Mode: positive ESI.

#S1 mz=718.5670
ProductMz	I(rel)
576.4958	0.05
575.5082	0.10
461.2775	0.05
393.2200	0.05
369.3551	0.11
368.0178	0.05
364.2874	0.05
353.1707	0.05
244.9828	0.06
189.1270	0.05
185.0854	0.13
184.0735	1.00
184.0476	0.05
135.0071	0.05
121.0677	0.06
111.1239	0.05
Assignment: Assigned ions: 393.2200 C22H34O4P+, 364.2874 C22H38NO3+, 184.0735 C5H15NO4P+. [M+H]+ of PC O-32:1, C40H80NO7P (rule-based lipid annotation). Sum composition; the individual chains are not resolved. Observed at 8.7 min.

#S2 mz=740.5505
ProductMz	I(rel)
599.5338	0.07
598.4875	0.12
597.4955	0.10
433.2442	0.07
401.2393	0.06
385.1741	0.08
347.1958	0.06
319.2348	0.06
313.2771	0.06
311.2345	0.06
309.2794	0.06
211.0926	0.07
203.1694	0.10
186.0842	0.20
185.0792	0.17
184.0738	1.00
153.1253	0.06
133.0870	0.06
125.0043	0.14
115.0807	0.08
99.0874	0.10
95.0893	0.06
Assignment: The ion is C40H80NNaO7P+. Class: Glycerophospholipids. Another ion of the same compound would help confirm this. Observed at 8.6 min.

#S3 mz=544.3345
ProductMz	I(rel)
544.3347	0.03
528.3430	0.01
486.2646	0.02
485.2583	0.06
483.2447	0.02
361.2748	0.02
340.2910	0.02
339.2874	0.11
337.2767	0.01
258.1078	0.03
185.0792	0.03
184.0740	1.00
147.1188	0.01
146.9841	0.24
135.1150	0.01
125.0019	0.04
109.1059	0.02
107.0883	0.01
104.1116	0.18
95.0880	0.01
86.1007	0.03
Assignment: Peaks explained: 339.2874 C19H40NaO3+, 146.9841 C4H4O4P+. The ion is C26H52NNaO7P+. Class: Glycerophospholipids. Observed at 6.7 min.

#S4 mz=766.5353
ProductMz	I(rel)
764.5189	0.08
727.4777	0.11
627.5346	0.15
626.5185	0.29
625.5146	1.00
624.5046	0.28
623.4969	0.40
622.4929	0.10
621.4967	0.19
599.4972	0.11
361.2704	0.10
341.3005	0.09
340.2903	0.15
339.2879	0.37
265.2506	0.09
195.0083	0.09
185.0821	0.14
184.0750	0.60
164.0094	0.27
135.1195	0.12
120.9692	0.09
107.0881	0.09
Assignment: Peaks explained: 627.5346 C41H71O4+, 185.0821 C9H13O4+, 120.9692 C2H2O4P+. The ion is C43H77NO8P+. Class: Glycerophospholipids. Observed at 13.2 min.

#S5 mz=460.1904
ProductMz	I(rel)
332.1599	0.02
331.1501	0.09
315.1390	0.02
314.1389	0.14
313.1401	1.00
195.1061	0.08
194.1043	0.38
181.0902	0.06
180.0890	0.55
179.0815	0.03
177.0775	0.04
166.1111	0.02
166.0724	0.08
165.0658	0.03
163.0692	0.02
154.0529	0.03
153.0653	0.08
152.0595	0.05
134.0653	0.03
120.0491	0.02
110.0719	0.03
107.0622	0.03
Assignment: Assigned ions: 194.1043 C8H12N5O+, 180.0890 C7H10N5O+, 166.0724 C6H8N5O+. Best structure, with high confidence: 5-methyltetrahydrofolic acid, CN1c2c(nc(N)[nH]c2=O)NCC1CNc1ccc(C(=O)NC(CCC(=O)O)C(=O)O)cc1 (C20H25N7O6, [M+H]+). Class: Pteridines and derivatives. Observed at 2.5 min.
Ranked candidates for C20H25N7O6 [M+H]+: 5-methyltetrahydrofolic acid, CN1c2c(nc(N)[nH]c2=O)NCC1CNc1ccc(C(=O)NC(CCC(=O)O)C(=O)O)cc1, p=0.93; something else, p=0.07

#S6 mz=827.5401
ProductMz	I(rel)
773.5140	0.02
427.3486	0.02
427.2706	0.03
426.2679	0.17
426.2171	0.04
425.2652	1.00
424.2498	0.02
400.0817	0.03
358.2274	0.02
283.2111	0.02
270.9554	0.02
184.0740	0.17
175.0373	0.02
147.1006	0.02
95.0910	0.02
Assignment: The ion is C50H76NaO8+. Observed at 7.8 min.

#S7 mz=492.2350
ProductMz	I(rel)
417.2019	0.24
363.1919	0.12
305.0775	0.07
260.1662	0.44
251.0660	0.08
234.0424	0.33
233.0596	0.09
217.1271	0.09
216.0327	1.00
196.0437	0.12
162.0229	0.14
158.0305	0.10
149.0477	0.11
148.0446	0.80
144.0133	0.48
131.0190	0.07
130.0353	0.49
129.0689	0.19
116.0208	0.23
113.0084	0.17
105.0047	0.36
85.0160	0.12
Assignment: Fragments: 260.1662 C16H22NO2+, 216.0327 C8H10NO4S+, 144.0133 CH6NO7+. Likely formula C21H37N3O8S ([M+H]+, ion C21H38N3O8S+). Class: Carboxylic acids and derivatives. Observed at 4.9 min.
Ranked candidates for C21H37N3O8S [M+H]+: CCCCCCCCOC(=O)CCSCC(NC(=O)CCC(N)C(=O)O)C(=O)NCC(=O)O (in silico), p=0.11; CCCCC(CC)COC(=O)CCSCC(NC(=O)CCC(N)C(=O)O)C(=O)NCC(=O)O (in silico), p=0.06; something else, p=0.83

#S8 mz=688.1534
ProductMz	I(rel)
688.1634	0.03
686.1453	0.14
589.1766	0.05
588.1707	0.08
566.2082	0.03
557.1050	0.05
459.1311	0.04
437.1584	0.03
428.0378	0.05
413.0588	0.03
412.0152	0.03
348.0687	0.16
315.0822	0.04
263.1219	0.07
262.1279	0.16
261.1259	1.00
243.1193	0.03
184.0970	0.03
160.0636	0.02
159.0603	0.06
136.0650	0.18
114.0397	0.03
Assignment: Best structure, with high confidence: 3'-Dephosphocoenzyme A, CC(C)(COP(=O)(O)OP(=O)(O)OCC1OC(n2cnc3c(N)ncnc32)C(O)C1O)C(O)C(=O)NCCC(=O)NCCS (C21H35N7O13P2S, [M+H]+). Class: Purine nucleotides. Observed at 2.4 min.
Ranked candidates for C21H35N7O13P2S [M+H]+: 3'-Dephosphocoenzyme A, CC(C)(COP(=O)(O)OP(=O)(O)OCC1OC(n2cnc3c(N)ncnc32)C(O)C1O)C(O)C(=O)NCCC(=O)NCCS, p=0.96; something else, p=0.04

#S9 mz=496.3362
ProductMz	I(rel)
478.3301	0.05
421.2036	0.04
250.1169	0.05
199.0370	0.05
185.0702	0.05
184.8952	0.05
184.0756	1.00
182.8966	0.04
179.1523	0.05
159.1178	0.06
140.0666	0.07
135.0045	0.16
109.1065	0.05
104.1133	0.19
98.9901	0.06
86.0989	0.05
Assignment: Main product ions: 199.0370 C5H12O6P+, 184.0756 C12H10NO+, 159.1178 C12H15+. The ion is C24H51NO7P+. Class: Glycerophospholipids. Observed at 7.1 min.

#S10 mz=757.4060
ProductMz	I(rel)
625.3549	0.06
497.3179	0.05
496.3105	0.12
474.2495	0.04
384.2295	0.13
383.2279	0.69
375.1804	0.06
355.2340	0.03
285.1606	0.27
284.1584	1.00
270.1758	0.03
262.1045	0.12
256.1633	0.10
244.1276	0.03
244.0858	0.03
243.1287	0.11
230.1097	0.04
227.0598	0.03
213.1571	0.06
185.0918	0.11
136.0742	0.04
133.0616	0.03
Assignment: Best formula C40H50F2N10O3 as [M+H]+; not identified further. Observed at 3.7 min.

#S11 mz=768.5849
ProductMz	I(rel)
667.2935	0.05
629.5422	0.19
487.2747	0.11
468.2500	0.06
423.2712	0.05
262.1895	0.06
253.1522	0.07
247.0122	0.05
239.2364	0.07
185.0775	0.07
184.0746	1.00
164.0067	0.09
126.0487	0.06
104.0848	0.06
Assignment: Assigned ions: 239.2364 C16H31O+, 184.0746 C5H15NO4P+. Level 3: PC O-36:4 | C44H82NO7P | [M+H]+. Sum composition; the individual chains are not resolved. Observed at 7.5 min.

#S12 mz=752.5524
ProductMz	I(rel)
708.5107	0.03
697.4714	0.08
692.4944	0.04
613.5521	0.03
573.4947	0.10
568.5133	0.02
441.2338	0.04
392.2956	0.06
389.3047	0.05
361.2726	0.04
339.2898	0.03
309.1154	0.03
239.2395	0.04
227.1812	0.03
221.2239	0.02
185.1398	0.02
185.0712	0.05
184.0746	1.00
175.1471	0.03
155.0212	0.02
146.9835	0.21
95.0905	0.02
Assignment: Fragment formulas: 392.2956 C27H38NO+, 184.0746 C5H15NO4P+. The ion is C43H79NO7P+. Class: Glycerophospholipids. Observed at 8.6 min.

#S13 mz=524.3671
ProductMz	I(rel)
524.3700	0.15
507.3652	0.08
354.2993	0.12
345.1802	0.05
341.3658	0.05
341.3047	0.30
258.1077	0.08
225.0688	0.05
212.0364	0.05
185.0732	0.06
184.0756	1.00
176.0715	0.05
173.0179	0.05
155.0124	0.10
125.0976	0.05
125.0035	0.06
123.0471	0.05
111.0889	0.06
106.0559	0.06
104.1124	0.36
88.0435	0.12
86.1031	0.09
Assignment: Main product ions: 341.3047 C21H41O3+, 225.0688 C11H14O3P+, 184.0756 C12H10NO+, 176.0715 C10H10NO2+. The ion is C26H55NO7P+. Class: Glycerophospholipids. Observed at 7.8 min.

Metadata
Organism: Mus musculus
Instrument: maXis 4G
Material: liver
Treatment: taurocholic acid gavage
Extract: methanol-water (7:3)
Data set: Bile acids gavage experiment
Keywords: bile acids, mice
